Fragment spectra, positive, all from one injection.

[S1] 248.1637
99.0808 187 [C6H11O+], 100.0751 106 [C5H10NO+], 105.0705 420 [C8H9+], 106.0775 114, 122.0720 106, 122.0981 999 [C8H12N+], 123.0992 157, 124.0907 119, 133.1036 108, 187.1372 60, 189.1097 103, 191.0668 78, 229.1366 79, 229.1580 78, 230.1967 98, 245.1182 51, 248.1643 936 [C15H22NO2+ (precursor)]
Call: C15H22NO2+; most likely C15H21NO2 as [M+H]+. No structure assigned. Confidence 0.93. Retention 5.6 min.
Structure candidates for C15H21NO2 [M+H]+, most likely first: 0.16 CC(=O)CCCCC(=O)NCCc1ccccc1 (in silico); 0.84 something else

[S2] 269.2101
96.0900 35, 109.0999 117 [C8H13+], 111.0797 40 [C7H11O+], 113.0716 37, 113.0959 58 [C7H13O+], 114.1014 36, 135.1216 38, 141.0926 43 [C8H13O2+], 141.1285 153 [C9H17O+], 155.1069 999 [C9H15O2+], 156.1087 129, 191.1400 53, 195.1449 36, 205.1899 47, 215.1854 36, 223.2069 403 [C15H27O+ (loss of CH2O2)], 224.2136 63, 233.1930 70, 251.1980 420 [C16H27O2+ (loss of H2O)], 251.2322 36, 252.2021 79, 269.2087 172 [C16H29O3+ (precursor)]
Call: The ion is C16H29O3+. Confidence 0.95. Retention 5.7 min.

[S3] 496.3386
104.1057 294 [C5H14NO+], 184.0713 814, 185.0737 78, 258.1093 44 [C8H21NO6P+], 313.2726 69 [C19H37O3+], 335.2233 28, 478.3275 72 [C24H49NO6P+ (loss of H2O)], 479.3219 30, 496.3372 999 [C24H51NO7P+ (precursor)]
Call: lysophosphatidylcholine; LPC 16:0; C24H50NO7P; [M+H]+. Retention 5.8 min.

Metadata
Organism or sample type: Homo sapiens
Instrument: maXis
Preparation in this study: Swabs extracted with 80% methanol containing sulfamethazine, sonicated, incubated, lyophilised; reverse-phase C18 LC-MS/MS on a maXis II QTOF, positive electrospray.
Material: skin swab
Extract: 80% methanol
Treatment: decomposition of donor body outdoors
Clinical group: deceased
Method: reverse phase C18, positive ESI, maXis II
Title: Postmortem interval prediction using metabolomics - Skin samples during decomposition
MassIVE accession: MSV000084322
